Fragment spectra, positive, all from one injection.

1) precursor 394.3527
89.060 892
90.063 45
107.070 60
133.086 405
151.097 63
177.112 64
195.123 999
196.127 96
Likely formula C21H44O5 ([M+NH4]+, ion C21H48NO5+). Likely class: Organooxygen compounds. Retention 377 s.
Peak assignments: 195.123 C8H19O5+ loss of C13H29N; 151.097 C6H15O4+; 107.070 C4H11O3+
Possible structures for C21H44O5 [M+NH4]+ (probability): 2-[2-[2-(2-tridecoxyethoxy)ethoxy]ethoxy]ethanol, CCCCCCCCCCCCCOCCOCCOCCOCCO (0.13); 2-[2-[2-(2-tridecan-7-yloxyethoxy)ethoxy]ethoxy]ethanol, CCCCCCC(CCCCCC)OCCOCCOCCOCCO (0.06); CCCCCCCCCCCC(C)OCCOCCOCCOCCO (in silico) (0.04); something else (0.77)

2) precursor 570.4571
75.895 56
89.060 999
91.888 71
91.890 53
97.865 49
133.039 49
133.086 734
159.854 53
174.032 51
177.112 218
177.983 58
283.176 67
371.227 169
Likely formula C29H60O9 ([M+NH4]+, ion C29H64NO9+). Likely class: Organooxygen compounds. Retention 382 s.
Peak assignments: 371.227 C16H35O9+ loss of C13H29N; 283.176 C12H27O7+; 177.112 C8H17O4+; 133.086 C6H13O3+; 89.060 C4H9O2+
Possible structures for C29H60O9 [M+NH4]+ (probability): CCCCCCCCCCCC(C)OCCOCCOCCOCCOCCOCCOCCOCCO (0.26); CCCCCCCCCCCCCOCCOCCOCCOCCOCCOCCOCCOCCO (0.14); CCCCCCCCCCC(CC)OCCOCCOCCOCCOCCOCCOCCOCCO (in silico) (0.04); CCCCCCC(CCCCCC)OCCOCCOCCOCCOCCOCCOCCOCCO (in silico) (0.03); something else (0.53)

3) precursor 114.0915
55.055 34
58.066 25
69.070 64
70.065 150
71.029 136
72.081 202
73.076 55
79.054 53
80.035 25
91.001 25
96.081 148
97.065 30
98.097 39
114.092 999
The ion is C6H12NO+. Retention 384 s.
Peak assignments: 114.092 C6H12NO+ (precursor); 97.065 C6H9O+ loss of NH3; 96.081 C6H10N+ loss of H2O; 79.054 C6H7+ loss of H2O + NH3; 72.081 C4H10N+ loss of C2H2O; 70.065 C4H8N+ loss of C2H4O; 69.070 C5H9+ loss of CH3NO; 58.066 C3H8N+ loss of C3H4O; 55.055 C4H7+ loss of C2H5NO

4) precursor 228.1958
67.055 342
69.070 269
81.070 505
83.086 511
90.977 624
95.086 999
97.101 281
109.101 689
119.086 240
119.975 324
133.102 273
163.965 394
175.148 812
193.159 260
The ion is C13H26NO2+. Retention 385 s.
Peak assignments: 193.159 C13H21O+ loss of H2O + NH3; 175.148 C13H19+ loss of 2 H2O + NH3; 133.102 C10H13+ loss of C3H13NO2; 119.086 C9H11+ loss of C4H15NO2; 109.101 C8H13+ loss of C5H13NO2; 97.101 C7H13+ loss of C6H13NO2; 95.086 C7H11+ loss of C6H15NO2; 83.086 C6H11+ loss of C7H15NO2; 81.070 C6H9+ loss of C7H17NO2; 69.070 C5H9+ loss of C8H17NO2; 67.055 C5H7+ loss of C8H19NO2

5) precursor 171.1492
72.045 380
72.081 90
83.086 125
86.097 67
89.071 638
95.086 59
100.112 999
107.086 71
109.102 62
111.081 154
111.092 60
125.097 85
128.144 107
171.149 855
Likely formula C9H18N2O ([M+H]+, ion C9H19N2O+). Retention 386 s.
Peak assignments: 171.149 C9H19N2O+ (precursor); 128.144 C8H18N+ loss of HNCO; 125.097 C8H13O+ loss of CH6N2; 111.092 C6H11N2+ loss of C3H8O; 111.081 C7H11O+ loss of C2H8N2; 109.102 C8H13+ loss of CH6N2O; 107.086 C8H11+ loss of CH8N2O; 100.112 C6H14N+ loss of C3H5NO; 95.086 C7H11+ loss of C2H8N2O; 89.071 C3H9N2O+ loss of C6H10; 86.097 C5H12N+ loss of C4H7NO; 83.086 C6H11+ loss of C3H8N2O; 72.081 C4H10N+ loss of C5H9NO; 72.045 C3H6NO+ loss of C6H13N
Possible structures for C9H18N2O [M+H]+ (probability): 3-amino-N-cyclohexylpropanamide, NCCC(=O)NC1CCCCC1 (0.04); 1-Cyclohexyl-3-ethylurea, CCNC(=O)NC1CCCCC1 (0.04); 2-amino-N-cyclohexylpropanamide, CC(N)C(=O)NC1CCCCC1 (0.03); something else (0.89)

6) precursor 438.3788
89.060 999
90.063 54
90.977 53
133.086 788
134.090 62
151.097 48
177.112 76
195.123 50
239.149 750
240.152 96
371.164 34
Likely formula C23H48O6 ([M+NH4]+, ion C23H52NO6+). Likely class: Organooxygen compounds. Retention 387 s.
Peak assignments: 239.149 C10H23O6+ loss of C13H29N; 195.123 C8H19O5+; 151.097 C6H15O4+
Possible structures for C23H48O6 [M+NH4]+ (probability): 2-[2-[2-[2-(2-tridecoxyethoxy)ethoxy]ethoxy]ethoxy]ethanol, CCCCCCCCCCCCCOCCOCCOCCOCCOCCO (0.13); CCCCCCCCCCCC(C)OCCOCCOCCOCCOCCO (in silico) (0.08); CCCCCCCC(CCCCC)OCCOCCOCCOCCOCCO (0.03); something else (0.76)

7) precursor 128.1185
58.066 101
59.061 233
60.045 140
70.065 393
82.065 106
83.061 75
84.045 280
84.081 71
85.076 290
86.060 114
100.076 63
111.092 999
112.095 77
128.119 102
The ion is C6H14N3+. Retention 392 s.
Peak assignments: 128.119 C6H14N3+ (precursor); 111.092 C6H11N2+ loss of NH3; 85.076 C4H9N2+ loss of C2H5N; 84.081 C5H10N+ loss of CH4N2; 83.061 C4H7N2+ loss of C2H7N; 82.065 C5H8N+ loss of CH6N2; 70.065 C4H8N+ loss of C2H6N2; 59.061 C2H7N2+ loss of C4H7N; 58.066 C3H8N+ loss of C3H6N2
Possible structures for C6H13N3 [M+H]+ (probability): 2-(2-methyl-4,5-dihydroimidazol-1-yl)ethanamine, CC1=NCCN1CCN (0.10); something else (0.90)

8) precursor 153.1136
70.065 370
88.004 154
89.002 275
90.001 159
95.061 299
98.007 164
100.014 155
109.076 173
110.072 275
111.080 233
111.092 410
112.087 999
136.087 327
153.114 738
The ion is C7H13N4+. Retention 399 s.
Peak assignments: 153.114 C7H13N4+ (precursor); 136.087 C7H10N3+ loss of NH3; 112.087 C5H10N3+ loss of C2H3N; 111.092 C6H11N2+ loss of CH2N2; 110.072 C5H8N3+ loss of C2H5N; 109.076 C6H9N2+ loss of CH4N2; 95.061 C5H7N2+ loss of C2H6N2; 70.065 C4H8N+ loss of C3H5N3

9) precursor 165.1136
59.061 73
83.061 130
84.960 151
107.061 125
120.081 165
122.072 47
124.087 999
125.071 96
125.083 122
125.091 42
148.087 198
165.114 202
The ion is C8H13N4+. Retention 400 s.
Peak assignments: 165.114 C8H13N4+ (precursor); 148.087 C8H10N3+ loss of NH3; 125.083 C5H9N4+ loss of C3H4; 124.087 C6H10N3+ loss of C2H3N; 122.072 C6H8N3+ loss of C2H5N; 107.061 C6H7N2+ loss of C2H6N2; 83.061 C4H7N2+ loss of C4H6N2; 59.061 C2H7N2+ loss of C6H6N2

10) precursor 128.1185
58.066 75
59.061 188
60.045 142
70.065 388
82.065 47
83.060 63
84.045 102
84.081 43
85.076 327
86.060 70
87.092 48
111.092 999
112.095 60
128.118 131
The ion is C6H14N3+. Retention 404 s.
Peak assignments: 128.118 C6H14N3+ (precursor); 111.092 C6H11N2+ loss of NH3; 87.092 C4H11N2+ loss of C2H3N; 85.076 C4H9N2+ loss of C2H5N; 84.081 C5H10N+ loss of CH4N2; 83.060 C4H7N2+ loss of C2H7N; 82.065 C5H8N+ loss of CH6N2; 70.065 C4H8N+ loss of C2H6N2; 59.061 C2H7N2+ loss of C4H7N; 58.066 C3H8N+ loss of C3H6N2
Possible structures for C6H13N3 [M+H]+ (probability): 2-(2-methyl-4,5-dihydroimidazol-1-yl)ethanamine, CC1=NCCN1CCN (0.10); something else (0.90)

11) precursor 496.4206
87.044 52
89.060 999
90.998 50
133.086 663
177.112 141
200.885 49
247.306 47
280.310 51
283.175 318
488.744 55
Likely formula C26H54O7 ([M+NH4]+, ion C26H58NO7+). Likely class: Organooxygen compounds. Retention 405 s.
Peak assignments: 283.175 C12H27O7+; 87.044 C4H7O2+
Possible structures for C26H54O7 [M+NH4]+ (probability): 3,6,9,12,15,18-Hexaoxadotriacontan-1-ol, CCCCCCCCCCCCCCOCCOCCOCCOCCOCCOCCO (0.30); CCCCCCCCCCCCC(C)OCCOCCOCCOCCOCCOCCO (in silico) (0.07); something else (0.63)

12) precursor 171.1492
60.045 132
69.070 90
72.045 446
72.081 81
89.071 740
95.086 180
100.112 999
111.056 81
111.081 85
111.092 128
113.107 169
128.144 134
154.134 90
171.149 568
Likely formula C9H18N2O ([M+H]+, ion C9H19N2O+). Retention 410 s.
Peak assignments: 171.149 C9H19N2O+ (precursor); 128.144 C8H18N+ loss of HNCO; 113.107 C6H13N2+ loss of C3H6O; 111.092 C6H11N2+ loss of C3H8O; 111.081 C7H11O+ loss of C2H8N2; 100.112 C6H14N+ loss of C3H5NO; 95.086 C7H11+ loss of C2H8N2O; 89.071 C3H9N2O+ loss of C6H10; 72.081 C4H10N+ loss of C5H9NO; 72.045 C3H6NO+ loss of C6H13N; 69.070 C5H9+ loss of C4H10N2O; 60.045 C2H6NO+ loss of C7H13N
Possible structures for C9H18N2O [M+H]+ (probability): 3-amino-N-cyclohexylpropanamide, NCCC(=O)NC1CCCCC1 (0.04); 1-Cyclohexyl-3-ethylurea, CCNC(=O)NC1CCCCC1 (0.04); 2-amino-N-cyclohexylpropanamide, CC(N)C(=O)NC1CCCCC1 (0.03); something else (0.89)

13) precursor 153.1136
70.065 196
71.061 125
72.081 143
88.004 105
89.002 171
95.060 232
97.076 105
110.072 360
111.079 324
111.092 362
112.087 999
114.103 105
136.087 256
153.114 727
The ion is C7H13N4+. Retention 410 s.
Peak assignments: 153.114 C7H13N4+ (precursor); 136.087 C7H10N3+ loss of NH3; 114.103 C5H12N3+ loss of C2HN; 112.087 C5H10N3+ loss of C2H3N; 111.092 C6H11N2+ loss of CH2N2; 110.072 C5H8N3+ loss of C2H5N; 97.076 C5H9N2+ loss of C2H4N2; 95.060 C5H7N2+ loss of C2H6N2; 72.081 C4H10N+ loss of C3H3N3; 71.061 C3H7N2+ loss of C4H6N2; 70.065 C4H8N+ loss of C3H5N3

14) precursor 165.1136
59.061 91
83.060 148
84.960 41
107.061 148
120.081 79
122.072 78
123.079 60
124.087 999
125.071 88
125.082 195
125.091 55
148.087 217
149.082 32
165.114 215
The ion is C8H13N4+. Retention 410 s.
Peak assignments: 165.114 C8H13N4+ (precursor); 148.087 C8H10N3+ loss of NH3; 125.082 C5H9N4+ loss of C3H4; 124.087 C6H10N3+ loss of C2H3N; 122.072 C6H8N3+ loss of C2H5N; 107.061 C6H7N2+ loss of C2H6N2; 83.060 C4H7N2+ loss of C4H6N2; 59.061 C2H7N2+ loss of C6H6N2

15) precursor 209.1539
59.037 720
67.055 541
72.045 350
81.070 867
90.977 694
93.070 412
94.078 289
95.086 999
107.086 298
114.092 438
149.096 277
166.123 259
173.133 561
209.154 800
The ion is C13H21O2+. Retention 413 s.
Peak assignments: 209.154 C13H21O2+ (precursor); 173.133 C13H17+ loss of 2 H2O; 149.096 C10H13O+ loss of C3H8O; 107.086 C8H11+ loss of C5H10O2; 95.086 C7H11+ loss of C6H10O2; 93.070 C7H9+ loss of C6H12O2; 81.070 C6H9+ loss of C7H12O2; 67.055 C5H7+ loss of C8H14O2

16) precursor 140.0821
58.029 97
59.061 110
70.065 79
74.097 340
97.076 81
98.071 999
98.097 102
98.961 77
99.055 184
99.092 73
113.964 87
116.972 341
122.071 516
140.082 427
Likely formula C6H9N3O ([M+H]+, ion C6H10N3O+). Retention 414 s.
Peak assignments: 140.082 C6H10N3O+ (precursor); 122.071 C6H8N3+ loss of H2O; 99.055 C4H7N2O+ loss of C2H3N; 98.071 C4H8N3+ loss of C2H2O; 97.076 C5H9N2+ loss of HNCO; 70.065 C4H8N+ loss of C2H2N2O; 59.061 C2H7N2+ loss of C4H3NO; 58.029 C2H4NO+ loss of C4H6N2

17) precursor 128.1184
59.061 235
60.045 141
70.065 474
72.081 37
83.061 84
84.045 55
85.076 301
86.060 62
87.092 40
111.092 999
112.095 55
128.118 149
The ion is C6H14N3+. Retention 416 s.
Peak assignments: 128.118 C6H14N3+ (precursor); 111.092 C6H11N2+ loss of NH3; 85.076 C4H9N2+ loss of C2H5N; 83.061 C4H7N2+ loss of C2H7N; 70.065 C4H8N+ loss of C2H6N2; 59.061 C2H7N2+ loss of C4H7N
Possible structures for C6H13N3 [M+H]+ (probability): 2-(2-methyl-4,5-dihydroimidazol-1-yl)ethanamine, CC1=NCCN1CCN (0.10); something else (0.90)

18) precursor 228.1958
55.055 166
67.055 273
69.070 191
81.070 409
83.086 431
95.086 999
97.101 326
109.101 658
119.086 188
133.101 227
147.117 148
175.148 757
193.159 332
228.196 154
The ion is C13H26NO2+. Likely class: Fatty Acyls. Retention 417 s.
Peak assignments: 228.196 C13H26NO2+ (precursor); 193.159 C13H21O+ loss of H2O + NH3; 175.148 C13H19+ loss of 2 H2O + NH3; 147.117 C11H15+ loss of C2H11NO2; 133.101 C10H13+ loss of C3H13NO2; 119.086 C9H11+ loss of C4H15NO2; 109.101 C8H13+ loss of C5H13NO2; 97.101 C7H13+ loss of C6H13NO2; 95.086 C7H11+ loss of C6H15NO2; 83.086 C6H11+ loss of C7H15NO2; 81.070 C6H9+ loss of C7H17NO2; 69.070 C5H9+ loss of C8H17NO2; 67.055 C5H7+ loss of C8H19NO2; 55.055 C4H7+ loss of C9H19NO2

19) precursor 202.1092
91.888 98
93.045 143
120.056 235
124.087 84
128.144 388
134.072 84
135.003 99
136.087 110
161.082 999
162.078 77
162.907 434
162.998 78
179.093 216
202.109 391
The ion is C10H12N5+. Retention 421 s.
Peak assignments: 202.109 C10H12N5+ (precursor); 162.078 C7H8N5+ loss of C3H4; 161.082 C8H9N4+ loss of C2H3N; 136.087 C7H10N3+ loss of C3H2N2; 134.072 C7H8N3+ loss of C3H4N2; 124.087 C6H10N3+ loss of C4H2N2; 120.056 C6H6N3+ loss of C4H6N2; 93.045 C5H5N2+ loss of C5H7N3

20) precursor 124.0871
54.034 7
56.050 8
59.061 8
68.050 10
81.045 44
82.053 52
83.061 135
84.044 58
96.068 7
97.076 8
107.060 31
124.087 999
The ion is C6H10N3+. Retention 422 s.
Peak assignments: 124.087 C6H10N3+ (precursor); 107.060 C6H7N2+ loss of NH3; 97.076 C5H9N2+ loss of HCN; 83.061 C4H7N2+ loss of C2H3N; 81.045 C4H5N2+ loss of C2H5N; 68.050 C4H6N+ loss of C2H4N2; 59.061 C2H7N2+ loss of C4H3N; 56.050 C3H6N+ loss of C3H4N2; 54.034 C3H4N+ loss of C3H6N2

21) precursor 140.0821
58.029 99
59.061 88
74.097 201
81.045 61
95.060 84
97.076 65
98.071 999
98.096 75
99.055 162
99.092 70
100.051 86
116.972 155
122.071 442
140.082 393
The ion is C6H10N3O+. Retention 424 s.
Peak assignments: 140.082 C6H10N3O+ (precursor); 122.071 C6H8N3+ loss of H2O; 100.051 C3H6N3O+ loss of C3H4; 99.055 C4H7N2O+ loss of C2H3N; 98.071 C4H8N3+ loss of C2H2O; 97.076 C5H9N2+ loss of HNCO; 95.060 C5H7N2+ loss of CH3NO; 81.045 C4H5N2+ loss of C2H5NO; 59.061 C2H7N2+ loss of C4H3NO; 58.029 C2H4NO+ loss of C4H6N2

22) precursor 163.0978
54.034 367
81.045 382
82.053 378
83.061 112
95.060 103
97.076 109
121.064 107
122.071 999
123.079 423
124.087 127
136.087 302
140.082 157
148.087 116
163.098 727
The ion is C8H11N4+. Retention 426 s.
Peak assignments: 163.098 C8H11N4+ (precursor); 136.087 C7H10N3+ loss of HCN; 124.087 C6H10N3+ loss of C2HN; 123.079 C6H9N3+•; 122.071 C6H8N3+ loss of C2H3N; 121.064 C6H7N3+•; 97.076 C5H9N2+ loss of C3H2N2; 95.060 C5H7N2+ loss of C3H4N2; 83.061 C4H7N2+ loss of C4H4N2; 81.045 C4H5N2+ loss of C4H6N2; 54.034 C3H4N+ loss of C5H7N3

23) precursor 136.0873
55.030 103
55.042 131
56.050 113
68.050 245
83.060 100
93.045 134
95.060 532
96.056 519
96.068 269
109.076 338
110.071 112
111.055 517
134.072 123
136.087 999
The ion is C7H10N3+. Retention 426 s.
Peak assignments: 136.087 C7H10N3+ (precursor); 110.071 C5H8N3+ loss of C2H2; 109.076 C6H9N2+ loss of HCN; 96.056 C4H6N3+ loss of C3H4; 95.060 C5H7N2+ loss of C2H3N; 93.045 C5H5N2+ loss of C2H5N; 83.060 C4H7N2+ loss of C3H3N; 68.050 C4H6N+ loss of C3H4N2; 56.050 C3H6N+ loss of C4H4N2; 55.030 C2H3N2+ loss of C5H7N

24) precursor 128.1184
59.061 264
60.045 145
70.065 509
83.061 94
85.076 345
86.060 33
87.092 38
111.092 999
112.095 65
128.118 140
The ion is C6H14N3+. Retention 426 s.
Peak assignments: 128.118 C6H14N3+ (precursor); 111.092 C6H11N2+ loss of NH3; 85.076 C4H9N2+ loss of C2H5N; 83.061 C4H7N2+ loss of C2H7N; 70.065 C4H8N+ loss of C2H6N2; 59.061 C2H7N2+ loss of C4H7N
Possible structures for C6H13N3 [M+H]+ (probability): 2-(2-methyl-4,5-dihydroimidazol-1-yl)ethanamine, CC1=NCCN1CCN (0.10); something else (0.90)

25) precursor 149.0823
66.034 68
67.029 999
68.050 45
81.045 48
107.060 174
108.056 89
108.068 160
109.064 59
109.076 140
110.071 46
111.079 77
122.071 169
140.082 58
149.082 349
The ion is C7H9N4+. Retention 427 s.
Peak assignments: 149.082 C7H9N4+ (precursor); 122.071 C6H8N3+ loss of HCN; 110.071 C5H8N3+ loss of C2HN; 109.076 C6H9N2+ loss of CN2; 108.068 C6H8N2+•; 108.056 C5H6N3+ loss of C2H3N; 107.060 C6H7N2+ loss of CH2N2; 81.045 C4H5N2+ loss of C3H4N2; 68.050 C4H6N+ loss of C3H3N3; 67.029 C3H3N2+ loss of C4H6N2; 66.034 C4H4N+ loss of C3H5N3

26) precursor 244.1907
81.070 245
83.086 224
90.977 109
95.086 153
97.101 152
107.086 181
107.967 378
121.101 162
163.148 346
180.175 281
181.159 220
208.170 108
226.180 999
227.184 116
Likely formula C13H25NO3 ([M+H]+, ion C13H26NO3+). Likely class: Fatty Acyls. Retention 429 s.
Peak assignments: 226.180 C13H24NO2+ loss of H2O; 208.170 C13H22NO+ loss of 2 H2O; 181.159 C12H21O+ loss of CH5NO2; 180.175 C12H22N+ loss of CH2O2 + H2O; 163.148 C12H19+ loss of CH7NO3; 121.101 C9H13+ loss of C4H13NO3; 107.086 C8H11+ loss of C5H15NO3; 97.101 C7H13+ loss of C6H13NO3; 95.086 C7H11+ loss of C6H15NO3; 83.086 C6H11+ loss of C7H15NO3; 81.070 C6H9+ loss of C7H17NO3
Possible structures for C13H25NO3 [M+H]+ (probability): 13-amino-13-oxotridecanoic acid, NC(=O)CCCCCCCCCCCC(=O)O (in silico) (0.21); something else (0.79)

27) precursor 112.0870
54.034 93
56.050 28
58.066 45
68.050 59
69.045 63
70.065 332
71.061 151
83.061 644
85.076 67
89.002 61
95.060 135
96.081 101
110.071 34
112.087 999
The ion is C5H10N3+. Retention 433 s.
Peak assignments: 112.087 C5H10N3+ (precursor); 95.060 C5H7N2+ loss of NH3; 85.076 C4H9N2+ loss of HCN; 83.061 C4H7N2+ loss of CH3N; 71.061 C3H7N2+ loss of C2H3N; 70.065 C4H8N+ loss of CH2N2; 69.045 C3H5N2+ loss of C2H5N; 68.050 C4H6N+ loss of CH4N2; 58.066 C3H8N+ loss of C2H2N2; 56.050 C3H6N+ loss of C2H4N2; 54.034 C3H4N+ loss of C2H6N2

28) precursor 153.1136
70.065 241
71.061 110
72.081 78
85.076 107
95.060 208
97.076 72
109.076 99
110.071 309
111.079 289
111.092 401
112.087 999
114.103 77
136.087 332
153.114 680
The ion is C7H13N4+. Retention 433 s.
Peak assignments: 153.114 C7H13N4+ (precursor); 136.087 C7H10N3+ loss of NH3; 114.103 C5H12N3+ loss of C2HN; 112.087 C5H10N3+ loss of C2H3N; 111.092 C6H11N2+ loss of CH2N2; 110.071 C5H8N3+ loss of C2H5N; 109.076 C6H9N2+ loss of CH4N2; 97.076 C5H9N2+ loss of C2H4N2; 95.060 C5H7N2+ loss of C2H6N2; 85.076 C4H9N2+ loss of C3H4N2; 72.081 C4H10N+ loss of C3H3N3; 71.061 C3H7N2+ loss of C4H6N2; 70.065 C4H8N+ loss of C3H5N3

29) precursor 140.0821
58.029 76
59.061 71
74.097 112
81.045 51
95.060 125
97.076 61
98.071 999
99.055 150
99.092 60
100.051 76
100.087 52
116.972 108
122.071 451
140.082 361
Likely formula C6H9N3O ([M+H]+, ion C6H10N3O+). Retention 434 s.
Peak assignments: 140.082 C6H10N3O+ (precursor); 122.071 C6H8N3+ loss of H2O; 100.051 C3H6N3O+ loss of C3H4; 99.055 C4H7N2O+ loss of C2H3N; 98.071 C4H8N3+ loss of C2H2O; 97.076 C5H9N2+ loss of HNCO; 95.060 C5H7N2+ loss of CH3NO; 81.045 C4H5N2+ loss of C2H5NO; 59.061 C2H7N2+ loss of C4H3NO; 58.029 C2H4NO+ loss of C4H6N2

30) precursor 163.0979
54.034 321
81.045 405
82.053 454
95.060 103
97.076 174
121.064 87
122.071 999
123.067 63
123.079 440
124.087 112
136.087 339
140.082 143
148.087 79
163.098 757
The ion is C8H11N4+. Retention 437 s.
Peak assignments: 163.098 C8H11N4+ (precursor); 136.087 C7H10N3+ loss of HCN; 124.087 C6H10N3+ loss of C2HN; 123.079 C6H9N3+•; 123.067 C5H7N4+ loss of C3H4; 122.071 C6H8N3+ loss of C2H3N; 97.076 C5H9N2+ loss of C3H2N2; 95.060 C5H7N2+ loss of C3H4N2; 81.045 C4H5N2+ loss of C4H6N2; 54.034 C3H4N+ loss of C5H7N3

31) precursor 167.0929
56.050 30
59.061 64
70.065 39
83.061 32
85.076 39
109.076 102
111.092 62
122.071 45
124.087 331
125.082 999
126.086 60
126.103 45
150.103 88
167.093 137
Likely formula C7H10N4O ([M+H]+, ion C7H11N4O+). Likely class: Organonitrogen compounds. Retention 437 s.
Peak assignments: 167.093 C7H11N4O+ (precursor); 125.082 C5H9N4+ loss of C2H2O; 124.087 C6H10N3+ loss of HNCO; 122.071 C6H8N3+ loss of CH3NO; 111.092 C6H11N2+ loss of CN2O; 109.076 C6H9N2+ loss of CH2N2O; 59.061 C2H7N2+ loss of C5H4N2O
Possible structures for C7H10N4O [M+H]+ (probability): CC(=O)Nc1nc(C)nc(C)n1 (in silico) (0.06); CC(=O)Nc1nnc(C)c(C)n1 (in silico) (0.05); N-[6-(methylamino)pyrimidin-4-yl]acetamide, CNc1cc(NC(C)=O)ncn1 (0.04); something else (0.85)

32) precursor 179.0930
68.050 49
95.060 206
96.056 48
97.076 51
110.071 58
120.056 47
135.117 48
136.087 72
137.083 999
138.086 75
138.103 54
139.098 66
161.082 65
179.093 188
The ion is C8H11N4O+. Retention 438 s.
Peak assignments: 179.093 C8H11N4O+ (precursor); 161.082 C8H9N4+ loss of H2O; 137.083 C6H9N4+ loss of C2H2O; 136.087 C7H10N3+ loss of HNCO; 120.056 C6H6N3+ loss of C2H5NO; 110.071 C5H8N3+ loss of C3H3NO; 97.076 C5H9N2+ loss of C3H2N2O; 96.056 C4H6N3+ loss of C4H5NO; 95.060 C5H7N2+ loss of C3H4N2O; 68.050 C4H6N+ loss of C4H5N3O

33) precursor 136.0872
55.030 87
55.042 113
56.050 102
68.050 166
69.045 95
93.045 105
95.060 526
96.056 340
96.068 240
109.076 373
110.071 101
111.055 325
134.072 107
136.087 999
The ion is C7H10N3+. Retention 438 s.
Peak assignments: 136.087 C7H10N3+ (precursor); 110.071 C5H8N3+ loss of C2H2; 109.076 C6H9N2+ loss of HCN; 96.056 C4H6N3+ loss of C3H4; 95.060 C5H7N2+ loss of C2H3N; 93.045 C5H5N2+ loss of C2H5N; 69.045 C3H5N2+ loss of C4H5N; 68.050 C4H6N+ loss of C3H4N2; 56.050 C3H6N+ loss of C4H4N2; 55.030 C2H3N2+ loss of C5H7N

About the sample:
This injection: blank injection
MassIVE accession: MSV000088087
